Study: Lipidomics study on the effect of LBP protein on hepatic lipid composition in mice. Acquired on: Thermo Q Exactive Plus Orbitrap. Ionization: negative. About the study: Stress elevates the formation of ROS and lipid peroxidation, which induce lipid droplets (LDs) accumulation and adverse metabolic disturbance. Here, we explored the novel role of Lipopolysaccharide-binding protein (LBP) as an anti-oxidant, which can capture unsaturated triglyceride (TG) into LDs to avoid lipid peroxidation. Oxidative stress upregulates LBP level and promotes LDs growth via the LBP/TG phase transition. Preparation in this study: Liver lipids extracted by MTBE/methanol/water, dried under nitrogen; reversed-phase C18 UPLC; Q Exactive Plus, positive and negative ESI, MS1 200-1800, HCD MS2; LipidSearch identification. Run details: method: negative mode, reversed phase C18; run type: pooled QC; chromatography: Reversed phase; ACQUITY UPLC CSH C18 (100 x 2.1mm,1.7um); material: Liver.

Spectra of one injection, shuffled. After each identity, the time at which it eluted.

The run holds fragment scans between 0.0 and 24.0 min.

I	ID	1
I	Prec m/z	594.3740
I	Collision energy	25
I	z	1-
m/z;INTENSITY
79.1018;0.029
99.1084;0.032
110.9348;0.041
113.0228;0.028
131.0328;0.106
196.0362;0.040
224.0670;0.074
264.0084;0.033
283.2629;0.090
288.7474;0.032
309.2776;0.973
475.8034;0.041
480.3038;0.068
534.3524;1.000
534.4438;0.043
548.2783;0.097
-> Level 3: LPC 20:1 | C28H56NO7P | [M+HCOO]-. Observed at 3.0 min.
Assigned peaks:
  534.3524 C27H53NO7P- (loss of C2H4O2)
  309.2776 C20H37O2-
  283.2629 C18H35O2-
  224.0670 C7H15NO5P-
  196.0362 C5H11NO5P-

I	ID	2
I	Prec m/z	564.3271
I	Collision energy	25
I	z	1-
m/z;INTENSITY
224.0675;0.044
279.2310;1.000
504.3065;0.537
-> Fragments are those of a lysophosphatidylcholine. Mass fits LPC 18:2, C26H50NO7P, as [M+HCOO]-. Observed at 1.8 min.
Assigned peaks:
  504.3065 C25H47NO7P- (loss of C2H4O2)
  279.2310 C18H31O2-
  224.0675 C7H15NO5P-

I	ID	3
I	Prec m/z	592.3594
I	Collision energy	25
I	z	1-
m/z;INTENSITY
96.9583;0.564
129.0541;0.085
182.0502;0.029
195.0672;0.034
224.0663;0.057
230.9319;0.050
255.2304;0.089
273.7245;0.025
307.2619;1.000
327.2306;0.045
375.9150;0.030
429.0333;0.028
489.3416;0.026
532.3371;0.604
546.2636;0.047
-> LPC 20:2, C28H54NO7P, [M+HCOO]-; lysophosphatidylcholine by its class-specific fragments. Observed at 2.2 min.
Assigned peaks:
  532.3371 C27H51NO7P- (loss of C2H4O2)
  307.2619 C20H35O2-
  255.2304 C16H31O2-
  129.0541 C6H9O3-

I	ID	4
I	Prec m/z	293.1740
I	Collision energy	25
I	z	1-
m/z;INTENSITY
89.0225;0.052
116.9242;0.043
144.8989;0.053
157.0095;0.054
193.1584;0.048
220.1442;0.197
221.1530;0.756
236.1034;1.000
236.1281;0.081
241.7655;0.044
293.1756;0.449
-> C17H25O4-; most likely C17H26O4 as [M-H]-. No structure assigned. Observed at 2.5 min.
Assigned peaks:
  293.1756 precursor
  236.1034 C13H16O4-•
  221.1530 C14H21O2- (loss of C3H4O2)
  193.1584 C13H21O-
Possible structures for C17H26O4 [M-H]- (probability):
  CC(C)(C)C1=CC(O)(CCC(=O)O)C=C(C(C)(C)C)C1=O: 0.36
  CCOC(=O)C1=CC(O)(C(C)(C)C)C(=O)C(C(C)(C)C)=C1: 0.04
  (3,5-ditert-butyl-4-hydroxyphenyl) 3-hydroxypropanoate, CC(C)(C)c1cc(OC(=O)CCO)cc(C(C)(C)C)c1O: 0.04
  something else: 0.56

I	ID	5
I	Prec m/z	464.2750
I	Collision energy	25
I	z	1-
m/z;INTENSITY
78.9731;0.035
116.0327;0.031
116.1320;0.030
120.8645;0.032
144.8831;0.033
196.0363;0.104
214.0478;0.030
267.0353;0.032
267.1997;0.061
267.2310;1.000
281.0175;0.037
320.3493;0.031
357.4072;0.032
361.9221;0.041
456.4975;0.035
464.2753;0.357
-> lysophosphatidylethanolamine; LPE 17:1; C22H44NO7P; [M-H]-. Observed at 2.0 min.
Assigned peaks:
  464.2753 precursor
  267.2310 C17H31O2-
  196.0363 C5H11NO5P-

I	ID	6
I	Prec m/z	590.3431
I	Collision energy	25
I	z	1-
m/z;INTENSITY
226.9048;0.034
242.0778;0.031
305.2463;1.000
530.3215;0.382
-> [M+HCOO]- of LPC 20:3, C28H52NO7P (rule-based lipid annotation). Double-bond position and branching are not determined. Observed at 1.8 min.
Assigned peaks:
  530.3215 C27H49NO7P- (loss of C2H4O2)
  305.2463 C20H33O2-

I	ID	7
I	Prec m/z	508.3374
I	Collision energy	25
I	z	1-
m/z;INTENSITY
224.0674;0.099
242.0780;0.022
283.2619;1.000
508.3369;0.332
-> C25H51NO7P-; most likely C25H52NO7P as [M-H]-. No structure assigned. Observed at 2.9 min.
Assigned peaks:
  508.3369 precursor
  283.2619 C18H35O2-
  224.0674 C7H15NO5P-
Possible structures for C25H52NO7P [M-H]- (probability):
  CCCCCCCCCCCCCCCCCC(=O)OCC(O)COP(=O)(O)OCCN(C)C: 0.47
  something else: 0.53

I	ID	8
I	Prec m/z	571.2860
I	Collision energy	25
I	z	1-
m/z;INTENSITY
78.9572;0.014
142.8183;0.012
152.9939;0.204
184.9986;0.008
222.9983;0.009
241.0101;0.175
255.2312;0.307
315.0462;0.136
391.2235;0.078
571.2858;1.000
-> lysophosphatidylinositol; LPI 16:0; C25H49O12P; [M-H]-. Observed at 1.8 min.
Assigned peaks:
  571.2858 precursor
  391.2235 C19H36O6P-
  315.0462 C9H16O10P-
  255.2312 C16H31O2-
  241.0101 C6H10O8P-
  152.9939 C3H6O5P-

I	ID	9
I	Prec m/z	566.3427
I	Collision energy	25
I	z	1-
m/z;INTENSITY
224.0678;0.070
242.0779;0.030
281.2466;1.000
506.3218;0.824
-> C27H53NO9P-; most likely C26H52NO7P as [M+HCOO]-. No structure assigned. Observed at 2.2 min.
Assigned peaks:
  506.3218 C25H49NO7P- (loss of C2H4O2)
  281.2466 C18H33O2-
  224.0678 C7H15NO5P-

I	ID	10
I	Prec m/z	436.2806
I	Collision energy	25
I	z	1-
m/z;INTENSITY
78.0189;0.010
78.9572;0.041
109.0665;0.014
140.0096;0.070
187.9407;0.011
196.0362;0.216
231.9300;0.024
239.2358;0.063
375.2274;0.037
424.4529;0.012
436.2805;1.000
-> The ion is C21H43NO6P-. Observed at 2.4 min.
Assigned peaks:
  436.2805 precursor
  375.2274 C19H36O5P- (loss of C2H7NO)
  239.2358 C16H31O-
  196.0362 C5H11NO5P-
  78.0189 CH4NO3-

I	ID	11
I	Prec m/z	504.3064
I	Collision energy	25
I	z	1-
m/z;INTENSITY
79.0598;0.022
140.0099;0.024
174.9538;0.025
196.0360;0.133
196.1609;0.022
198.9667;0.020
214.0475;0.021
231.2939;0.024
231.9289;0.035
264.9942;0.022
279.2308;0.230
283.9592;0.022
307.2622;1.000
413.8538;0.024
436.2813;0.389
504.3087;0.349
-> Lipid: LPE 20:2 (C25H48NO7P, [M-H]-). Observed at 2.5 min.
Assigned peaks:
  504.3087 precursor
  436.2813 C21H43NO6P- (loss of C4H4O)
  307.2622 C20H35O2-
  279.2308 C18H31O2-
  196.0360 C5H11NO5P-

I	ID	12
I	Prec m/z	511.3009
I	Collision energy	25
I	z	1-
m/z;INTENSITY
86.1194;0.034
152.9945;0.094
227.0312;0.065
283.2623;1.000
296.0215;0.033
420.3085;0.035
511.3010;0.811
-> Fragments are those of a lysophosphatidylglycerol. Mass fits LPG 18:0, C24H49O9P, as [M-H]-. Observed at 2.4 min.
Assigned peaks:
  511.3010 precursor
  283.2623 C18H35O2-
  227.0312 C6H12O7P-
  152.9945 C3H6O5P-

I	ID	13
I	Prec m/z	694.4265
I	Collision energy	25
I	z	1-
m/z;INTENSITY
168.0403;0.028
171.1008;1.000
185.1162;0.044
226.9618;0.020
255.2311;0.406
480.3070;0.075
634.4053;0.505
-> Lipid PC 25:1;O (C33H64NO9P, [M+HCOO]-); chains and positions are not fixed. Observed at 2.6 min.
Assigned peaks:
  634.4053 C32H61NO9P- (loss of C2H4O2)
  480.3070 C23H47NO7P-
  255.2311 C16H31O2-
  185.1162 C10H17O3-
  171.1008 C9H15O3-
